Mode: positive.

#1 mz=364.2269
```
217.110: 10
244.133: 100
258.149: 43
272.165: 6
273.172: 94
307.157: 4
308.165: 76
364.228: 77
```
Ion formula probably C24H30NO2+. Retention time: 1090 s.
Assigned peaks: 364.228: C24H30NO2+ (precursor) | 308.165: C20H22NO2+ loss of C4H8 | 273.172: C17H23NO2+• | 272.165: C17H22NO2+ loss of C7H8 | 258.149: C16H20NO2+ loss of C8H10 | 244.133: C15H18NO2+ loss of C9H12 | 217.110: C13H15NO2+•

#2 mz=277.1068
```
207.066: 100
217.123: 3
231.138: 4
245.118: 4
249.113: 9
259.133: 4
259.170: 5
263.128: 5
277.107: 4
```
The ion is C15H17O5+. Retention time: 954 s.
Assigned peaks: 277.107: C15H17O5+ (precursor) | 249.113: C14H17O4+ loss of CO | 207.066: C11H11O4+ loss of C4H6O

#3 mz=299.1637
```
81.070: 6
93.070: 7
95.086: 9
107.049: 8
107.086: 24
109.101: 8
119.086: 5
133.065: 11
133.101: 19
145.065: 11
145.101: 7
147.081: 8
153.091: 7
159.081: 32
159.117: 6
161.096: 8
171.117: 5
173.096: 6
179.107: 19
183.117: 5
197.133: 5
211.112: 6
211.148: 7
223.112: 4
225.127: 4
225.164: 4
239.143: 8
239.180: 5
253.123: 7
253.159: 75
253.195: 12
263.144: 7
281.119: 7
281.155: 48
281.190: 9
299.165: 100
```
The ion is C19H23O3+. Retention time: 1024 s.
Assigned peaks: 299.165: C19H23O3+ (precursor) | 281.155: C19H21O2+ loss of H2O | 263.144: C19H19O+ loss of 2 H2O | 253.159: C18H21O+ loss of CH2O2 | 253.123: C17H17O2+ loss of C2H6O | 239.143: C17H19O+ loss of C2H4O2 | 225.164: C17H21+ loss of C2H2O3 | 225.127: C16H17O+ loss of C3H6O2 | 223.112: C16H15O+ loss of C3H8O2 | 211.148: C16H19+ loss of C3H4O3 | 211.112: C15H15O+ loss of C4H8O2 | 197.133: C15H17+ loss of C4H6O3 | 183.117: C14H15+ loss of C5H8O3 | 179.107: C11H15O2+ loss of C8H8O | 173.096: C12H13O+ loss of C7H10O2 | 171.117: C13H15+ loss of C6H8O3 | 161.096: C11H13O+ loss of C8H10O2 | 159.117: C12H15+ loss of C7H8O3 | 159.081: C11H11O+ loss of C8H12O2 | 153.091: C9H13O2+ loss of C10H10O | 147.081: C10H11O+ loss of C9H12O2 | 145.101: C11H13+ loss of C8H10O3 | 145.065: C10H9O+ loss of C9H14O2 | 133.101: C10H13+ loss of C9H10O3 | 133.065: C9H9O+ loss of C10H14O2 | 119.086: C9H11+ loss of C10H12O3 | 109.101: C8H13+ loss of C11H10O3 | 107.086: C8H11+ loss of C11H12O3 | 107.049: C7H7O+ loss of C12H16O2 | 95.086: C7H11+ | 93.070: C7H9+ | 81.070: C6H9+

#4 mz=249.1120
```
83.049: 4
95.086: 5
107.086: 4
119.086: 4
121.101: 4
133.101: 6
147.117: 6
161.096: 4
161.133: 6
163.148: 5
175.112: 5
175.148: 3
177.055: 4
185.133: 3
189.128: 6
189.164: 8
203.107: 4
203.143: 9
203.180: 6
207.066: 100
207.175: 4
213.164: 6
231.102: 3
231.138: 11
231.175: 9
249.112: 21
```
The ion is C14H17O4+. Retention time: 955 s.
Assigned peaks: 249.112: C14H17O4+ (precursor) | 207.066: C11H11O4+ loss of C3H6 | 175.112: C12H15O+ loss of C2H2O3 | 161.133: C12H17+ loss of C2O4 | 161.096: C11H13O+ loss of C3H4O3 | 147.117: C11H15+ loss of C3H2O4 | 133.101: C10H13+ loss of C4H4O4 | 119.086: C9H11+ loss of C5H6O4 | 107.086: C8H11+ loss of C6H6O4 | 95.086: C7H11+ loss of C7H6O4 | 83.049: C5H7O+ loss of C9H10O3

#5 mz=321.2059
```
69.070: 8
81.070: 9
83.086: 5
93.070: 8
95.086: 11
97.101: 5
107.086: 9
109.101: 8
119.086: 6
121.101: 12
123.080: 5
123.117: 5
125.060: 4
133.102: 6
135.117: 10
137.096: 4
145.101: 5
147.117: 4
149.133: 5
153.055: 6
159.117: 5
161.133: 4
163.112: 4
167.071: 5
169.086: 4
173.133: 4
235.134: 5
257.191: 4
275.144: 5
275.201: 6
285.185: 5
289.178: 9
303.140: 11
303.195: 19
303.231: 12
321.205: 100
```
The ion is C19H29O4+. Retention time: 1089 s.
Assigned peaks: 321.205: C19H29O4+ (precursor) | 303.195: C19H27O3+ loss of H2O | 285.185: C19H25O2+ loss of 2 H2O | 275.201: C18H27O2+ loss of CH2O2 | 257.191: C18H25O+ loss of CH2O2 + H2O | 235.134: C14H19O3+ loss of C5H10O | 173.133: C13H17+ loss of C6H12O4 | 169.086: C9H13O3+ loss of C10H16O | 167.071: C9H11O3+ loss of C10H18O | 163.112: C11H15O+ loss of C8H14O3 | 161.133: C12H17+ loss of C7H12O4 | 159.117: C12H15+ loss of C7H14O4 | 153.055: C8H9O3+ loss of C11H20O | 149.133: C11H17+ loss of C8H12O4 | 147.117: C11H15+ loss of C8H14O4 | 145.101: C11H13+ loss of C8H16O4 | 137.096: C9H13O+ loss of C10H16O3 | 135.117: C10H15+ loss of C9H14O4 | 133.102: C10H13+ loss of C9H16O4 | 125.060: C7H9O2+ loss of C12H20O2 | 123.117: C9H15+ loss of C10H14O4 | 123.080: C8H11O+ loss of C11H18O3 | 121.101: C9H13+ | 119.086: C9H11+ | 109.101: C8H13+ | 107.086: C8H11+ | 97.101: C7H13+ | 95.086: C7H11+ | 93.070: C7H9+ | 83.086: C6H11+ | 81.070: C6H9+ | 69.070: C5H9+

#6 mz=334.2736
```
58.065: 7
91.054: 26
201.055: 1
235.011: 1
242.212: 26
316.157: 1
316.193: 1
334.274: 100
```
C21H36NO2+; most likely C21H36NO2 as [M]+. No structure assigned. Likely class: Benzene and substituted derivatives. Retention time: 928 s.
Assigned peaks: 334.274: C21H36NO2+ (precursor) | 242.212: C14H28NO2+ loss of C7H8 | 91.054: C7H7+ | 58.065: C3H8N+
Possible structures for C21H36NO2 [M]+ (probability): C[N+](C)(CCCCCCCCCCCC(=O)O)Cc1ccccc1 (in silico), p=0.20 | not listed, p=0.80

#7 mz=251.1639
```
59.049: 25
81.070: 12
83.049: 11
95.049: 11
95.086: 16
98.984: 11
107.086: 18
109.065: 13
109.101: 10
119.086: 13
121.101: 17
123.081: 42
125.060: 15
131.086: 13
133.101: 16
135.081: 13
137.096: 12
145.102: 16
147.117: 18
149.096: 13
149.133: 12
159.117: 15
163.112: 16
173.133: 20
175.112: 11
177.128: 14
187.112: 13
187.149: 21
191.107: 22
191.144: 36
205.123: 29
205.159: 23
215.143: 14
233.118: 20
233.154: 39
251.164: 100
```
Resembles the [M+H]+ spectrum of Damsin (C=C1C(=O)OC2C1CCC(C)C1CCC(=O)C12C, m/z 249.1485); the precursor differs by +H2. (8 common, 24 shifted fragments) Ion C15H23O3+, neutral C15H22O3. The link is tentative. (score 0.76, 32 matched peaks). Retention time: 921 s.
Assigned peaks: 251.164: C15H23O3+ (precursor) | 233.154: C15H21O2+ loss of H2O | 215.143: C15H19O+ loss of 2 H2O | 205.159: C14H21O+ loss of CH2O2 | 191.144: C13H19O+ loss of C2H4O2 | 191.107: C12H15O2+ loss of C3H8O | 187.149: C14H19+ loss of CH2O2 + H2O | 187.112: C13H15O+ loss of C2H8O2 | 177.128: C12H17O+ loss of C3H6O2 | 175.112: C12H15O+ loss of C3H8O2 | 173.133: C13H17+ loss of C2H6O3 | 163.112: C11H15O+ loss of C4H8O2 | 159.117: C12H15+ loss of C3H8O3 | 149.133: C11H17+ loss of C4H6O3 | 149.096: C10H13O+ loss of C5H10O2 | 147.117: C11H15+ loss of C4H8O3 | 145.102: C11H13+ loss of C4H10O3 | 137.096: C9H13O+ loss of C6H10O2 | 135.081: C9H11O+ loss of C6H12O2 | 133.101: C10H13+ loss of C5H10O3 | 131.086: C10H11+ loss of C5H12O3 | 123.081: C8H11O+ loss of C7H12O2 | 121.101: C9H13+ loss of C6H10O3 | 119.086: C9H11+ loss of C6H12O3 | 109.101: C8H13+ loss of C7H10O3 | 109.065: C7H9O+ loss of C8H14O2 | 107.086: C8H11+ loss of C7H12O3 | 95.086: C7H11+ loss of C8H12O3 | 81.070: C6H9+ loss of C9H14O3

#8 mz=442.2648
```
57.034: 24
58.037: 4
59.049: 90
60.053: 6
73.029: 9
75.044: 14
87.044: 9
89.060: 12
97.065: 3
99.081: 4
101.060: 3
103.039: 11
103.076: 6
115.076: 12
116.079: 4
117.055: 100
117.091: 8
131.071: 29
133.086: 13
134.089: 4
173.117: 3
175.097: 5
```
C19H40NO10+; most likely C19H36O10 as [M+NH4]+. No structure assigned. Retention time: 938 s.
Assigned peaks: 175.097: C8H15O4+ | 133.086: C6H13O3+ | 131.071: C6H11O3+ | 117.091: C6H13O2+ | 117.055: C5H9O3+ | 115.076: C6H11O2+ | 103.076: C5H11O2+ | 103.039: C4H7O3+ | 99.081: C6H11O+ | 89.060: C4H9O2+ | 87.044: C4H7O2+ | 75.044: C3H7O2+ | 73.029: C3H5O2+ | 59.049: C3H7O+ | 57.034: C3H5O+

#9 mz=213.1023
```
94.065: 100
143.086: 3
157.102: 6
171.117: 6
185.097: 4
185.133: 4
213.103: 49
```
[M+H]+ of C13H12N2O: 1,3-Diphenylurea, O=C(Nc1ccccc1)Nc1ccccc1. Retention time: 980 s.
Assigned peaks: 213.103: C13H13N2O+ (precursor) | 157.102: C12H13+ loss of CN2O | 94.065: C6H8N+ from *Nc1ccccc1
Possible structures for C13H12N2O [M+H]+ (probability): 1,3-Diphenylurea, O=C(Nc1ccccc1)Nc1ccccc1, p=0.97 | not listed, p=0.03

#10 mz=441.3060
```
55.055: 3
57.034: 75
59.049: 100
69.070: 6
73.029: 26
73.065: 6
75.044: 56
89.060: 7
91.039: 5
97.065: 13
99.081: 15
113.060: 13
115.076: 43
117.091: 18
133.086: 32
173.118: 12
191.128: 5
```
C21H45O9+; most likely C21H44O9 as [M+H]+. No structure assigned. Retention time: 932 s.
Assigned peaks: 191.128: C9H19O4+ | 173.118: C9H17O3+ | 133.086: C6H13O3+ | 117.091: C6H13O2+ | 115.076: C6H11O2+ | 113.060: C6H9O2+ | 99.081: C6H11O+ | 97.065: C6H9O+ | 91.039: C3H7O3+ | 89.060: C4H9O2+ | 75.044: C3H7O2+ | 73.065: C4H9O+ | 73.029: C3H5O2+ | 69.070: C5H9+ | 59.049: C3H7O+ | 57.034: C3H5O+
Possible structures for C21H44O9 [M+H]+ (probability): CC(O)COC(C)COCC(COCC(C)OCC(C)O)OCC(C)OCC(C)O, p=0.13 | CC(CO)OCC(C)OCC(C)OCC(C)OCC(C)OCC(C)OCC(O)CO, p=0.12 | CC(O)COC(CO)COC(C)COC(C)COC(C)COC(C)COC(C)CO (in silico), p=0.05 | CC(O)COC(C)COC(C)COC(C)COC(C)COC(C)COCC(O)CO, p=0.04 | not listed, p=0.66

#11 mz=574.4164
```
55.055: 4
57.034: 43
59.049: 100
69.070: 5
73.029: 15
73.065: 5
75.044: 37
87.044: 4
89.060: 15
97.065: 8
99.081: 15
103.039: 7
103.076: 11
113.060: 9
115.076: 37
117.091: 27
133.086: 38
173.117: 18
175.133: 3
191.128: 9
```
C27H60NO11+; most likely C27H56O11 as [M+NH4]+. No structure assigned. Retention time: 1010 s.
Assigned peaks: 191.128: C9H19O4+ | 173.117: C9H17O3+ | 133.086: C6H13O3+ | 117.091: C6H13O2+ | 115.076: C6H11O2+ | 113.060: C6H9O2+ | 103.076: C5H11O2+ | 103.039: C4H7O3+ | 99.081: C6H11O+ | 97.065: C6H9O+ | 89.060: C4H9O2+ | 75.044: C3H7O2+ | 73.065: C4H9O+ | 73.029: C3H5O2+ | 69.070: C5H9+ | 59.049: C3H7O+ | 57.034: C3H5O+

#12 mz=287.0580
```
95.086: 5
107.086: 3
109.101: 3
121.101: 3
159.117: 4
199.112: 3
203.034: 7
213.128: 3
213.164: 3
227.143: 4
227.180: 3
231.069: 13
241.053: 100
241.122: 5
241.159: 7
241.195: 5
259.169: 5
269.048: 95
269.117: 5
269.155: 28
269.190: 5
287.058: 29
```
The ion is C15H12ClN2O2+. Retention time: 999 s.
Assigned peaks: 287.058: C15H12ClN2O2+ (precursor) | 269.048: C15H10ClN2O+ loss of H2O | 241.053: C14H10ClN2+ loss of CH2O2 | 231.069: C13H12ClN2+ loss of C2O2

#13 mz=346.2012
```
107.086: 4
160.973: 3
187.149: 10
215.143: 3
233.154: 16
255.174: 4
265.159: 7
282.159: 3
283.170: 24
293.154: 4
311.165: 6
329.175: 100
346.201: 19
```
The ion is C20H28NO4+. Retention time: 938 s.
Assigned peaks: 346.201: C20H28NO4+ (precursor) | 329.175: C20H25O4+ loss of NH3 | 311.165: C20H23O3+ loss of H2O + NH3 | 283.170: C19H23O2+ loss of CH5NO2 | 265.159: C19H21O+ loss of CH7NO3 | 233.154: C15H21O2+ loss of C5H7NO2 | 187.149: C14H19+ loss of C6H9NO4

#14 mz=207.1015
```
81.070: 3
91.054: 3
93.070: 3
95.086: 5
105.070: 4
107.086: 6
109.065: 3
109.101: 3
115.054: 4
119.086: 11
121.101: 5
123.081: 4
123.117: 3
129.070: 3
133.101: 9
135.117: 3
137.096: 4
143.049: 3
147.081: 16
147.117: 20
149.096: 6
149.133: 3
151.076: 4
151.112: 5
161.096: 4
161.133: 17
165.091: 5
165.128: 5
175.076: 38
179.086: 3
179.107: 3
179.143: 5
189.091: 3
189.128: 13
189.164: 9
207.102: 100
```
The ion is C12H15O3+. Retention time: 1027 s.
Assigned peaks: 207.102: C12H15O3+ (precursor) | 189.091: C12H13O2+ loss of H2O | 179.107: C11H15O2+ loss of CO | 175.076: C11H11O2+ loss of CH4O | 165.091: C10H13O2+ loss of C2H2O | 161.096: C11H13O+ loss of CH2O2 | 151.112: C10H15O+ loss of C2O2 | 151.076: C9H11O2+ loss of C3H4O | 149.096: C10H13O+ loss of C2H2O2 | 147.081: C10H11O+ loss of C2H4O2 | 143.049: C10H7O+ loss of C2H8O2 | 137.096: C9H13O+ loss of C3H2O2 | 135.117: C10H15+ loss of C2O3 | 133.101: C10H13+ loss of C2H2O3 | 129.070: C10H9+ loss of C2H6O3 | 123.117: C9H15+ loss of C3O3 | 123.081: C8H11O+ loss of C4H4O2 | 121.101: C9H13+ loss of C3H2O3 | 119.086: C9H11+ loss of C3H4O3 | 115.054: C9H7+ loss of C3H8O3 | 109.101: C8H13+ loss of C4H2O3 | 109.065: C7H9O+ loss of C5H6O2 | 107.086: C8H11+ loss of C4H4O3 | 105.070: C8H9+ loss of C4H6O3 | 95.086: C7H11+ loss of C5H4O3 | 93.070: C7H9+ loss of C5H6O3 | 91.054: C7H7+ loss of C5H8O3 | 81.070: C6H9+ loss of C6H6O3

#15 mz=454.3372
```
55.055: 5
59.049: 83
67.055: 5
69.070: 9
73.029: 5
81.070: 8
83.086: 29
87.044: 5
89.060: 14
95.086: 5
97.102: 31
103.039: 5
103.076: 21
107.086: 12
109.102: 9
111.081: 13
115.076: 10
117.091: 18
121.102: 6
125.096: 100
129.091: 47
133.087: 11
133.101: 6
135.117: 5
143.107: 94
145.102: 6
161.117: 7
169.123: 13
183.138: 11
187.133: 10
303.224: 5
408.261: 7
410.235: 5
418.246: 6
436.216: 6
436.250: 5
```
C22H48NO8+; most likely C22H44O8 as [M+NH4]+. No structure assigned. Retention time: 1092 s.
Assigned peaks: 187.133: C10H19O3+ | 183.138: C11H19O2+ | 169.123: C10H17O2+ | 161.117: C8H17O3+ | 145.102: C11H13+ | 143.107: C8H15O2+ | 135.117: C10H15+ | 133.101: C10H13+ | 133.087: C6H13O3+ | 129.091: C7H13O2+ | 125.096: C8H13O+ | 121.102: C9H13+ | 117.091: C6H13O2+ | 115.076: C6H11O2+ | 111.081: C7H11O+ | 109.102: C8H13+ | 107.086: C8H11+ | 103.076: C5H11O2+ | 103.039: C4H7O3+ | 97.102: C7H13+ | 95.086: C7H11+ | 89.060: C4H9O2+ | 87.044: C4H7O2+ | 83.086: C6H11+ | 81.070: C6H9+ | 73.029: C3H5O2+ | 69.070: C5H9+ | 67.055: C5H7+ | 59.049: C3H7O+ | 55.055: C4H7+

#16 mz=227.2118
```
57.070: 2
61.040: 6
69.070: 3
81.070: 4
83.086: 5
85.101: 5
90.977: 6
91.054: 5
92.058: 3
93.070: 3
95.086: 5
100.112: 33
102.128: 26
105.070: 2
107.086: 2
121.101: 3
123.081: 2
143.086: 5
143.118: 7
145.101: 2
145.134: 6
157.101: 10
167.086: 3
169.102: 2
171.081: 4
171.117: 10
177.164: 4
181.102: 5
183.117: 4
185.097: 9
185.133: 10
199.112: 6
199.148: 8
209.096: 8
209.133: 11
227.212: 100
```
C13H27N2O+; most likely C13H26N2O as [M+H]+. No structure assigned. Retention time: 1068 s.
Assigned peaks: 227.212: C13H27N2O+ (precursor) | 145.134: C7H17N2O+ loss of C6H10 | 143.118: C7H15N2O+ loss of C6H12 | 123.081: C8H11O+ loss of C5H16N2 | 121.101: C9H13+ loss of C4H14N2O | 107.086: C8H11+ loss of C5H16N2O | 105.070: C8H9+ loss of C5H18N2O | 102.128: C6H16N+ loss of C7H11NO | 100.112: C6H14N+ loss of C7H13NO | 95.086: C7H11+ loss of C6H16N2O | 93.070: C7H9+ loss of C6H18N2O | 91.054: C7H7+ loss of C6H20N2O | 85.101: C6H13+ loss of C7H14N2O | 83.086: C6H11+ loss of C7H16N2O | 81.070: C6H9+ loss of C7H18N2O | 69.070: C5H9+ loss of C8H18N2O | 57.070: C4H9+ loss of C9H18N2O
Possible structures for C13H26N2O [M+H]+ (probability): 1-cyclohexyl-3-(3-methylpentan-2-yl)urea, CCC(C)C(C)NC(=O)NC1CCCCC1, p=0.08 | 1-cyclohexyl-3-(3,3-dimethylbutan-2-yl)urea, CC(NC(=O)NC1CCCCC1)C(C)(C)C, p=0.06 | not listed, p=0.86

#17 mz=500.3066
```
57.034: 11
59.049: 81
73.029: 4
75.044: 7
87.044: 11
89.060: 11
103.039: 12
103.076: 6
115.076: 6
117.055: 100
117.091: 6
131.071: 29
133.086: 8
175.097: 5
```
C22H46NO11+; most likely C22H42O11 as [M+NH4]+. No structure assigned. Retention time: 983 s.
Assigned peaks: 175.097: C8H15O4+ | 133.086: C6H13O3+ | 131.071: C6H11O3+ | 117.091: C6H13O2+ | 117.055: C5H9O3+ | 115.076: C6H11O2+ | 103.076: C5H11O2+ | 103.039: C4H7O3+ | 89.060: C4H9O2+ | 87.044: C4H7O2+ | 75.044: C3H7O2+ | 73.029: C3H5O2+ | 59.049: C3H7O+ | 57.034: C3H5O+

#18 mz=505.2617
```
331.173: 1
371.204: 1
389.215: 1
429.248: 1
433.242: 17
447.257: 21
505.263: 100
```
C22H42NaO11+; most likely C22H42O11 as [M+Na]+. No structure assigned. Likely class: Carboxylic acids and derivatives. Retention time: 983 s.
Assigned peaks: 505.263: C22H42NaO11+ (precursor) | 447.257: C20H40NaO9+ loss of C2H2O2 | 433.242: C19H38NaO9+ loss of C3H4O2 | 389.215: C17H34NaO8+ loss of C5H8O3 | 371.204: C17H32NaO7+ loss of C5H10O4 | 331.173: C14H28NaO7+ loss of C8H14O4
Possible structures for C22H42O11 [M+Na]+ (probability): C=CCOCCOCCOCCOCCOCCOCCOCCOCCOCCC(=O)O, p=0.42 | CCCCCC(=O)OCCOCCOCCOCCOCCOCCOCCOCC(=O)O, p=0.17 | O=C(O)CCOCCOCCOCCOCCOCCOCCOCCOC1CCCCO1, p=0.08 | not listed, p=0.33

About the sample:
Acquired on: Q Exactive HF
Preparation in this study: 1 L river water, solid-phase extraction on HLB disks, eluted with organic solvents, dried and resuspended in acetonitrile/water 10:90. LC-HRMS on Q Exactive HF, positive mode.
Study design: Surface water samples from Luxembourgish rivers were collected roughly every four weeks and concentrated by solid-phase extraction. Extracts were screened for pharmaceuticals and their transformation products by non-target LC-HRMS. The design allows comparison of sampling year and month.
Material: river surface water
Method: LC-HRMS Q Exactive HF, positive mode
Setting: river, Luxembourg monitoring
Extract: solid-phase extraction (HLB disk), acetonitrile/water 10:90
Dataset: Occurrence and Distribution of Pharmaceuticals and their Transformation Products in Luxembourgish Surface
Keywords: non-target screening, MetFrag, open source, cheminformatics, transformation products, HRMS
